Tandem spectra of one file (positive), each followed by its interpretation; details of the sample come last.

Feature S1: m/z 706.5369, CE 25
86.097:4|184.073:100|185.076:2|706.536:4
Lipid: PC 30:0 (C38H76NO8P, [M+H]+). It comes off at 8.5 min.
Fragment ions: 184.073 C5H15NO4P+; 706.536 C38H77NO8P+ precursor

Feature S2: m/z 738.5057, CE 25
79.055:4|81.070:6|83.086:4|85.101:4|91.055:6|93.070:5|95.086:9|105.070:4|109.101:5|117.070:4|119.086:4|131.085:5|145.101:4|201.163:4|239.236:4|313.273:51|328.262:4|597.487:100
[M+H]+ of PE 36:5, C41H72NO8P (rule-based lipid annotation). It comes off at 8.2 min.
Fragment ions: 81.070 C6H9+; 91.055 C7H7+; 93.070 C7H9+; 95.086 C7H11+; 109.101 C8H13+; 119.086 C9H11+; 131.085 C10H11+

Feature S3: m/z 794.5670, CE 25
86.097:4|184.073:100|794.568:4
C45H81NO8P+; most likely C45H80NO8P as [M+H]+. No structure assigned. Class: Glycerophospholipids. It comes off at 8.1 min.
Fragment ions: 86.097 C5H12N+; 184.073 C5H15NO4P+; 794.568 C45H81NO8P+ precursor

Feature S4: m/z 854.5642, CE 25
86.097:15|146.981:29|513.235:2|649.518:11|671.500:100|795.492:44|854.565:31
C48H82NNaO8P+; most likely C48H82NO8P as [M+Na]+. No structure assigned. Class: Glycerophospholipids. It comes off at 8.5 min.
Fragment ions: 86.097 C5H12N+; 146.981 C2H5NaO4P+; 795.492 C45H73NaO8P+ (loss of C3H9N); 854.565 C48H82NNaO8P+ precursor

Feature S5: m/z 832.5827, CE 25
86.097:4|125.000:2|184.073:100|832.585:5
C48H83NO8P+; most likely C48H82NO8P as [M+H]+. No structure assigned. Class: Glycerophospholipids. It comes off at 8.1 min.
Fragment ions: 86.097 C5H12N+; 184.073 C5H15NO4P+; 832.585 C48H83NO8P+ precursor

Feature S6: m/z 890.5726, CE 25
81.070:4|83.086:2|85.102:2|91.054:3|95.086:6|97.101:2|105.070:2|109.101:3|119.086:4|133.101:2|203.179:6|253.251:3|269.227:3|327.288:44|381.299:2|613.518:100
PI 37:4, C46H81O13P, [M+NH4]+; phosphatidylinositol by its class-specific fragments. Sum composition; the individual chains are not resolved. It comes off at 8.1 min.
Fragment ions: 95.086 C7H11+; 203.179 C15H23+; 613.518 C40H69O4+

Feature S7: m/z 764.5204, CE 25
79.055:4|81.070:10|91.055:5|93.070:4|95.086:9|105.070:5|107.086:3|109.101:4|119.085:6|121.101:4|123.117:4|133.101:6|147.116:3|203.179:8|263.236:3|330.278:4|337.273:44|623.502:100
[M+H]+ of PE 38:6, C43H74NO8P (rule-based lipid annotation). Sum composition; the individual chains are not resolved. It comes off at 8.1 min.
Fragment ions: 79.055 C6H7+; 81.070 C6H9+; 91.055 C7H7+; 93.070 C7H9+; 95.086 C7H11+; 105.070 C8H9+; 109.101 C8H13+; 119.085 C9H11+; 121.101 C9H13+; 133.101 C10H13+; 203.179 C15H23+; 337.273 C21H37O3+

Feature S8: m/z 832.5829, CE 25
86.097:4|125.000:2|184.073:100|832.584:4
C48H83NO8P+; most likely C48H82NO8P as [M+H]+. No structure assigned. It comes off at 8.4 min.
Fragment ions: 86.097 C5H12N+; 184.073 C5H15NO4P+; 832.584 C48H83NO8P+ precursor

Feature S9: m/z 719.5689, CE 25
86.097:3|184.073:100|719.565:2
C39H80N2O7P+; most likely C39H79N2O7P as [M+H]+. No structure assigned. It comes off at 8.0 min.
Fragment ions: 184.073 C5H15NO4P+; 719.565 C39H80N2O7P+ precursor

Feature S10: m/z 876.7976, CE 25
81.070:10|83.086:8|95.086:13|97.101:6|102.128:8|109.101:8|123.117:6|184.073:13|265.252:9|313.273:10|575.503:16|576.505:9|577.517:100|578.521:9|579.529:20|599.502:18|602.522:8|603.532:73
Lipid: TG 52:2 (C55H102O6, [M+NH4]+). It comes off at 8.1 min.
Fragment ions: 81.070 C6H9+; 83.086 C6H11+; 95.086 C7H11+; 97.101 C7H13+; 102.128 C6H16N+; 109.101 C8H13+; 123.117 C9H15+; 265.252 C18H33O+; 313.273 C19H37O3+; 575.503 C37H67O4+

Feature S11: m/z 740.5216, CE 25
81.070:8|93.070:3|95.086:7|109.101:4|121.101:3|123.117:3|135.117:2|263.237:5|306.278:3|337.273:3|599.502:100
phosphatidylethanolamine; PE 36:4; C41H74NO8P; [M+H]+. Sum composition; the individual chains are not resolved. It comes off at 8.4 min.
Fragment ions: 81.070 C6H9+; 95.086 C7H11+; 263.237 C18H31O+; 599.502 C39H67O4+

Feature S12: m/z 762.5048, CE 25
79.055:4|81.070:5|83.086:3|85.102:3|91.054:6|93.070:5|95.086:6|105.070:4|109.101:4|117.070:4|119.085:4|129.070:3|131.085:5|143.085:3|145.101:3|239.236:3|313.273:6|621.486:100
PE 38:7, C43H72NO8P, [M+H]+; phosphatidylethanolamine by its class-specific fragments. It comes off at 8.0 min.
Fragment ions: 79.055 C6H7+; 81.070 C6H9+; 91.054 C7H7+; 93.070 C7H9+; 95.086 C7H11+; 131.085 C10H11+; 313.273 C19H37O3+

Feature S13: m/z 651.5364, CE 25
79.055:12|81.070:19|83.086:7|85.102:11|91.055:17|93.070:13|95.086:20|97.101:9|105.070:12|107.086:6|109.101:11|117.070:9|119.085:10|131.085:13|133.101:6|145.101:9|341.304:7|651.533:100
C43H71O4+; most likely C43H72O5 as [M+H-H2O]+. No structure assigned. It comes off at 8.4 min.
Fragment ions: 79.055 C6H7+; 81.070 C6H9+; 83.086 C6H11+; 85.102 C6H13+; 91.055 C7H7+; 93.070 C7H9+; 95.086 C7H11+; 97.101 C7H13+; 105.070 C8H9+; 107.086 C8H11+; 109.101 C8H13+; 117.070 C9H9+; 119.085 C9H11+; 131.085 C10H11+; 133.101 C10H13+; 145.101 C11H13+; 341.304 C21H41O3+; 651.533 C43H71O4+ precursor

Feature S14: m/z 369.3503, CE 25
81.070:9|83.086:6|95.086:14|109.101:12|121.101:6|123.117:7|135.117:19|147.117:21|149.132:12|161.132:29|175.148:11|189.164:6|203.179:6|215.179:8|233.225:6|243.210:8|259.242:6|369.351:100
The ion is C27H45+. It comes off at 8.4 min.
Fragment ions: 81.070 C6H9+; 83.086 C6H11+; 95.086 C7H11+; 109.101 C8H13+; 121.101 C9H13+; 123.117 C9H15+; 135.117 C10H15+; 147.117 C11H15+; 149.132 C11H17+; 161.132 C12H17+; 175.148 C13H19+; 189.164 C14H21+; 203.179 C15H23+; 215.179 C16H23+; 243.210 C18H27+; 259.242 C19H31+; 369.351 C27H45+ precursor

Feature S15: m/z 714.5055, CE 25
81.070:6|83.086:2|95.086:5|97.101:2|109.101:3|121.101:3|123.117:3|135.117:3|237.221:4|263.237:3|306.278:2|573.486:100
[M+H]+ of PE 34:3, C39H72NO8P (rule-based lipid annotation). It comes off at 8.1 min.
Fragment ions: 81.070 C6H9+; 95.086 C7H11+; 237.221 C16H29O+

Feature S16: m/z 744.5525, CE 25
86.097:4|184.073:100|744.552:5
C41H79NO8P+; most likely C41H78NO8P as [M+H]+. No structure assigned. Class: Glycerophospholipids. It comes off at 8.2 min.
Fragment ions: 184.073 C5H15NO4P+; 744.552 C41H79NO8P+ precursor

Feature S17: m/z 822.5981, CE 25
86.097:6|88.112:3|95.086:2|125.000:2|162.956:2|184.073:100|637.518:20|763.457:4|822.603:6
Tentative composition C47H85NO8P+. It comes off at 8.1 min.
Fragment ions: 86.097 C5H12N+; 184.073 C5H15NO4P+; 822.603 C47H85NO8P+ precursor

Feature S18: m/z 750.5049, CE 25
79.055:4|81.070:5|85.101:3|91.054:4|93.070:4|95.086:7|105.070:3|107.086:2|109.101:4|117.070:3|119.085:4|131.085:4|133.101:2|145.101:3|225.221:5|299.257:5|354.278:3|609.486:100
Lipid: PE 37:6 (C42H72NO8P, [M+H]+). Only the total of carbons and double bonds is known. It comes off at 8.0 min.
Fragment ions: 81.070 C6H9+; 91.054 C7H7+; 93.070 C7H9+; 95.086 C7H11+; 225.221 C15H29O+

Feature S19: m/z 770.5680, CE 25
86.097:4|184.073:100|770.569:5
The ion is C43H81NO8P+. Class: Glycerophospholipids. It comes off at 8.5 min.
Fragment ions: 184.073 C5H15NO4P+; 770.569 C43H81NO8P+ precursor

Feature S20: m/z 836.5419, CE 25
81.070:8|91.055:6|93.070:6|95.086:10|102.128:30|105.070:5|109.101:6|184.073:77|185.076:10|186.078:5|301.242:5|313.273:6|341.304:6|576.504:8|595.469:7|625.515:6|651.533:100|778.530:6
Level 3: PS 40:6 | C46H78NO10P | [M+H]+. It comes off at 8.2 min.
Fragment ions: 81.070 C6H9+; 91.055 C7H7+; 93.070 C7H9+; 95.086 C7H11+; 102.128 C6H16N+; 105.070 C8H9+; 109.101 C8H13+; 313.273 C19H37O3+; 595.469 C32H68O7P+

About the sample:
Organism or sample type: Mus musculus
Mass spectrometer: Thermo Q Exactive Plus Orbitrap
Run details: genotype: wild type; material: liver; treatment: 24 h fasting, no NAC; method: positive mode, reversed phase C18; chromatography: Reversed phase; ACQUITY UPLC CSH C18 (100 x 2.1mm,1.7um)
Title: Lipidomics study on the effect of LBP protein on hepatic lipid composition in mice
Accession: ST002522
